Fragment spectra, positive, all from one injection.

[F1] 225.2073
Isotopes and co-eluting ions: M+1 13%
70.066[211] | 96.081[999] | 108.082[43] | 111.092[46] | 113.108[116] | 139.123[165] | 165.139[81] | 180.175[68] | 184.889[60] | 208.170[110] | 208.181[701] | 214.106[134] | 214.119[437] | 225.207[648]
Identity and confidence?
C12H25N4+; most likely C12H24N4 as [M+H]+. No structure assigned. (p = 0.90). tR 20 s. CE 35.
Peak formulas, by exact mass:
- 70.066 = C4H8N+
- 96.081 = C6H10N+
- 108.082 = C7H10N+
- 111.092 = C6H11N2+
- 113.108 = C6H13N2+
- 139.123 = C8H15N2+ (C4H10N2 lost)
- 165.139 = C10H17N2+ (C2H8N2 lost)
- 208.181 = C12H22N3+ (NH3 lost)
- 225.207 = precursor
Candidates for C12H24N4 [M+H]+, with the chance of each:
- CC1CC2NC(C)NC3NC(C)CC(N1)C23 (0.14)
- 5,12-dimethyl-1,4,8,11-tetrazacyclotetradeca-4,11-diene, CC1=NCCNCCC(C)=NCCNCC1 (0.10)
- CC1CC2NC(C)CC3NC(C)CC(N1)N32 (0.04)
- something else (0.72)

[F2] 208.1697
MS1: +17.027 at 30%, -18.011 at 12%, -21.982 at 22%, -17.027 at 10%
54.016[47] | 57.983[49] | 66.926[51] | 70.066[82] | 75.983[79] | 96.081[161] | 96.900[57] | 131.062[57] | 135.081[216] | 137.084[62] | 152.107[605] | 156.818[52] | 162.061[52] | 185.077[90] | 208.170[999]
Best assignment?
The ion is C13H22NO+. (p = 0.98). tR 24 s. CE 35.
Peak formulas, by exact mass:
- 70.066 = C4H8N+
- 96.081 = C6H10N+
- 135.081 = C9H11O+ (C4H11N lost)
- 152.107 = C9H14NO+ (C4H8 lost)
- 208.170 = precursor
Candidates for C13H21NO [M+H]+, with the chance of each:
- 4-[2-(tert-butylamino)ethyl]-2-methylphenol, Cc1cc(CCNC(C)(C)C)ccc1O (0.12)
- 4-[3-(tert-butylamino)propyl]phenol, CC(C)(C)NCCCc1ccc(O)cc1 (0.06)
- something else (0.82)

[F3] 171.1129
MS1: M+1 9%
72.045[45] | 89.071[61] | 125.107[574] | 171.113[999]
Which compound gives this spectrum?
C8H15N2O2+; most likely C8H14N2O2 as [M+H]+. No structure assigned. Class: Carboxylic acids and derivatives. (p = 0.85). tR 25 s. CE 35.
Peak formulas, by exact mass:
- 72.045 = C3H6NO+ (C5H9NO lost)
- 89.071 = C3H9N2O+ (C5H6O lost)
- 125.107 = C7H13N2+ (CH2O2 lost)
- 171.113 = precursor

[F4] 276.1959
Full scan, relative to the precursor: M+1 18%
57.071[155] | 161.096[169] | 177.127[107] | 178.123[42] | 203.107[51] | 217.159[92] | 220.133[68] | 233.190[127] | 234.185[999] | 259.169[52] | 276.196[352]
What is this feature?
The ion is C17H26NO2+. (p = 0.93). tR 25 s. CE 35.
Peak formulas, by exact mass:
- 57.071 = C4H9+
- 161.096 = C11H13O+
- 177.127 = C12H17O+ (C5H9NO lost)
- 178.123 = C11H16NO+ (C6H10O lost)
- 203.107 = C13H15O2+ (C4H11N lost)
- 217.159 = C15H21O+ (C2H5NO lost)
- 220.133 = C13H18NO2+ (C4H8 lost)
- 233.190 = C16H25O+ (HNCO lost)
- 234.185 = C15H24NO+ (C2H2O lost)
- 259.169 = C17H23O2+ (NH3 lost)
- 276.196 = precursor
Candidates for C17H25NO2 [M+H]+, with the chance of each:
- CC(C)(C)c1cc(C2CC(=O)N2)cc(C(C)(C)C)c1O (in silico) (0.10)
- 3-(3,5-ditert-butyl-2-hydroxyphenyl)prop-2-enamide, CC(C)(C)c1cc(C=CC(N)=O)c(O)c(C(C)(C)C)c1 (0.03)
- something else (0.87)

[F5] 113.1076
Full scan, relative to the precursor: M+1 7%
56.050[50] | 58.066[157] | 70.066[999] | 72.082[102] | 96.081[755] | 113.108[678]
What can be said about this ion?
C6H13N2+; most likely C6H12N2 as [M+H]+. No structure assigned. (p = 0.96). tR 28 s. CE 35.
Peak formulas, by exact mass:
- 56.050 = C3H6N+ (C3H7N lost)
- 58.066 = C3H8N+ (C3H5N lost)
- 70.066 = C4H8N+ (C2H5N lost)
- 72.082 = C4H10N+ (C2H3N lost)
- 96.081 = C6H10N+ (NH3 lost)
- 113.108 = precursor

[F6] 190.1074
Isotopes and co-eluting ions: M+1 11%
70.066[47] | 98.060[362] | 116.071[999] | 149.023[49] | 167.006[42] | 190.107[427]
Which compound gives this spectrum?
The ion is C8H16NO4+. (p = 1.00). tR 30 s. CE 35.
Peak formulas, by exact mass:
- 70.066 = C4H8N+
- 98.060 = C5H8NO+ (C3H8O3 lost)
- 116.071 = C5H10NO2+ (C3H6O2 lost)
- 190.107 = precursor

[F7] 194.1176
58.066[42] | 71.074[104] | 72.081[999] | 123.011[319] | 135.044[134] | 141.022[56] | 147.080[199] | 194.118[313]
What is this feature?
The ion is C11H16NO2+. (p = 1.00). tR 30 s. CE 35.
Peak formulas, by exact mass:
- 58.066 = C3H8N+
- 72.081 = C4H10N+
- 135.044 = C8H7O2+ (C3H9N lost)
- 147.080 = C10H11O+ (CH5NO lost)
- 194.118 = precursor

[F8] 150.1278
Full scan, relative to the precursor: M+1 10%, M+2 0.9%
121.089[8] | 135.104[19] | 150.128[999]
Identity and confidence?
The ion is C10H16N+. (p = 1.00). tR 38 s. CE 35.
Peak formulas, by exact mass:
- 121.089 = C8H11N+•
- 135.104 = C9H13N+•
- 150.128 = precursor

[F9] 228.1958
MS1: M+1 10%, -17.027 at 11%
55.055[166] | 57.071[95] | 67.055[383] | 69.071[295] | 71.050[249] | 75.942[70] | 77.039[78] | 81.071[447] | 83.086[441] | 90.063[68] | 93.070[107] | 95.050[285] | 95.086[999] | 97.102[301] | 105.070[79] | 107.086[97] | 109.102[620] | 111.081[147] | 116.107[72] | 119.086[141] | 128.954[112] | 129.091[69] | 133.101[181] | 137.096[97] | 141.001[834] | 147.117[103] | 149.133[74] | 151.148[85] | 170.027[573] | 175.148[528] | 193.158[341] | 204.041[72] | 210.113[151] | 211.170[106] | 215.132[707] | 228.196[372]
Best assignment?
The ion is C13H26NO2+. (p = 1.00). tR 43 s. CE 35.
Peak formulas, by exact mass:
- 55.055 = C4H7+
- 57.071 = C4H9+
- 67.055 = C5H7+
- 69.071 = C5H9+
- 71.050 = C4H7O+
- 77.039 = C6H5+
- 81.071 = C6H9+
- 83.086 = C6H11+
- 93.070 = C7H9+
- 95.050 = C6H7O+
- 95.086 = C7H11+
- 97.102 = C7H13+
- 105.070 = C8H9+
- 107.086 = C8H11+
- 109.102 = C8H13+
- 111.081 = C7H11O+
- 116.107 = C6H14NO+
- 119.086 = C9H11+
- 129.091 = C7H13O2+ (C6H13N lost)
- 133.101 = C10H13+ (C3H13NO2 lost)
- 147.117 = C11H15+ (C2H11NO2 lost)
- 149.133 = C11H17+ (C2H9NO2 lost)
- 151.148 = C11H19+ (C2H7NO2 lost)
- 175.148 = C13H19+ (2 H2O + NH3 lost)
- 193.158 = C13H21O+ (H2O + NH3 lost)
- 211.170 = C13H23O2+ (NH3 lost)
- 228.196 = precursor

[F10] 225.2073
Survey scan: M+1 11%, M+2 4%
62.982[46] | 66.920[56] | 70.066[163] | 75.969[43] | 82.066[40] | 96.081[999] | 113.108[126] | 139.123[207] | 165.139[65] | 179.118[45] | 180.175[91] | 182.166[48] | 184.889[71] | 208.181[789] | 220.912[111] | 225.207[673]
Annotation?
C12H25N4+; most likely C12H24N4 as [M+H]+. No structure assigned. (p = 0.91). tR 44 s. CE 35.
Peak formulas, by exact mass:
- 70.066 = C4H8N+
- 82.066 = C5H8N+
- 96.081 = C6H10N+
- 113.108 = C6H13N2+
- 139.123 = C8H15N2+ (C4H10N2 lost)
- 165.139 = C10H17N2+ (C2H8N2 lost)
- 182.166 = C10H20N3+ (C2H5N lost)
- 208.181 = C12H22N3+ (NH3 lost)
- 225.207 = precursor
Candidates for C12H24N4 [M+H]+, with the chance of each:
- CC1CC2NC(C)NC3NC(C)CC(N1)C23 (0.14)
- 5,12-dimethyl-1,4,8,11-tetrazacyclotetradeca-4,11-diene, CC1=NCCNCCC(C)=NCCNCC1 (0.10)
- CC1CC2NC(C)CC3NC(C)CC(N1)N32 (0.04)
- something else (0.72)

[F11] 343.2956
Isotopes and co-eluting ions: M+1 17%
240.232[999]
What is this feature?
Level 2: Lauramidopropyl betaine | C19H39N2O3 | [M]+ | CCCCCCCCCCCC(=O)NCCC[N+](C)(C)CC(=O)O Chain, branch and double-bond positions are not determined. tR 47 s. CE 35.
Peak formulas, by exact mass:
- 240.232 = C15H30NO+

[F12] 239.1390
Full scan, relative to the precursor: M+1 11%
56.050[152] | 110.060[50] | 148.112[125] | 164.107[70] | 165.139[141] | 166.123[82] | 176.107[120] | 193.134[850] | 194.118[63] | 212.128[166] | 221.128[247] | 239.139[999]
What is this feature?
The ion is C12H19N2O3+. Class: Carboxylic acids and derivatives. (p = 0.98). tR 50 s. CE 35.
Peak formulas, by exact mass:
- 56.050 = C3H6N+
- 110.060 = C6H8NO+
- 148.112 = C10H14N+ (C2H5NO3 lost)
- 164.107 = C10H14NO+ (C2H5NO2 lost)
- 165.139 = C10H17N2+ (C2H2O3 lost)
- 166.123 = C10H16NO+ (C2H3NO2 lost)
- 176.107 = C11H14NO+ (CH5NO2 lost)
- 193.134 = C11H17N2O+ (CH2O2 lost)
- 194.118 = C11H16NO2+ (CH3NO lost)
- 212.128 = C11H18NO3+ (HCN lost)
- 221.128 = C12H17N2O2+ (H2O lost)
- 239.139 = precursor

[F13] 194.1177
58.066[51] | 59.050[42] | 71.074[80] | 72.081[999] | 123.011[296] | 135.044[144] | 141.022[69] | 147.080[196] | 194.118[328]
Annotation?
The ion is C11H16NO2+. (p = 1.00). tR 52 s. CE 35.
Peak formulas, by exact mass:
- 58.066 = C3H8N+
- 59.050 = C3H7O+
- 72.081 = C4H10N+
- 135.044 = C8H7O2+ (C3H9N lost)
- 147.080 = C10H11O+ (CH5NO lost)
- 194.118 = precursor

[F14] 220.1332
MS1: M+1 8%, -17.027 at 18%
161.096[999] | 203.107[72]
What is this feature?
The ion is C13H18NO2+. (p = 0.98). tR 56 s. CE 35.
Peak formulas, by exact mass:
- 161.096 = C11H13O+ (C2H5NO lost)
- 203.107 = C13H15O2+ (NH3 lost)

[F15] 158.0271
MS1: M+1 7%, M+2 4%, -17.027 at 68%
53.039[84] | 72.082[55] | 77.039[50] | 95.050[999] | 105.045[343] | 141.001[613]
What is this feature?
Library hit: Benzenesulfonamide; C6H7NO2S; [M+H]+; c1cccc(S(=N)(=O)O)c1. tR 59 s. CE 35.
Peak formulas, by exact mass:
- 53.039 = C4H5+
- 77.039 = C6H5+ phenyl
- 95.050 = C6H7O+ (HNOS lost)
- 141.001 = C6H5O2S+ (NH3 lost)

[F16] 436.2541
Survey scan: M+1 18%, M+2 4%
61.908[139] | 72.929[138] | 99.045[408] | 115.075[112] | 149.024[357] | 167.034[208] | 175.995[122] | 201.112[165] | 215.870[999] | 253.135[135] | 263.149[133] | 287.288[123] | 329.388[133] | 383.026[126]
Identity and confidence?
No confident match or formula. tR 83 s. CE 35.

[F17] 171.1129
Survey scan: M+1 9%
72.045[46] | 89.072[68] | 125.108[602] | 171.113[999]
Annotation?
C8H15N2O2+; most likely C8H14N2O2 as [M+H]+. No structure assigned. Class: Carboxylic acids and derivatives. (p = 0.85). tR 85 s. CE 35.
Peak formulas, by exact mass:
- 72.045 = C3H6NO+ (C5H9NO lost)
- 89.072 = C3H9N2O+ (C5H6O lost)
- 125.108 = C7H13N2+ (CH2O2 lost)
- 171.113 = precursor

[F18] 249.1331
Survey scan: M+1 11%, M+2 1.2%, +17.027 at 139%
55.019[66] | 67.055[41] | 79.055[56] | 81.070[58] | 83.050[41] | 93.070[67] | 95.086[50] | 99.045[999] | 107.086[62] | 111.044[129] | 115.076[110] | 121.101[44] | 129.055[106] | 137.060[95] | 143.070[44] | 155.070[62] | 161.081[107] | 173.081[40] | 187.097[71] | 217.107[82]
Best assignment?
C11H21O6+; most likely C11H20O6 as [M+H]+. No structure assigned. Another ion of the same compound would help confirm this. (p = 0.84). tR 96 s. CE 35.
Peak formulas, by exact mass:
- 55.019 = C3H3O+
- 67.055 = C5H7+
- 79.055 = C6H7+
- 81.070 = C6H9+
- 83.050 = C5H7O+
- 93.070 = C7H9+
- 95.086 = C7H11+
- 99.045 = C5H7O2+
- 107.086 = C8H11+
- 111.044 = C6H7O2+
- 115.076 = C6H11O2+
- 121.101 = C9H13+
- 129.055 = C6H9O3+
- 137.060 = C8H9O2+
- 143.070 = C7H11O3+
- 155.070 = C8H11O3+ (C3H10O3 lost)
- 161.081 = C7H13O4+ (C4H8O2 lost)
- 173.081 = C8H13O4+ (C3H8O2 lost)
- 187.097 = C9H15O4+ (C2H6O2 lost)
- 217.107 = C10H17O5+ (CH4O lost)

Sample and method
Acquired on: Q Exactive
This injection: method: HILIC positive mode DDA; setting: Puget Sound seawater, 8 m depth, summer; dose: 90 nM; treatment: 13C7,15N-labelled homarine; material: marine particulate matter on filter; latitude and longitude as deposited: 48.15 N, 123.01 W; time: 48 hours
Data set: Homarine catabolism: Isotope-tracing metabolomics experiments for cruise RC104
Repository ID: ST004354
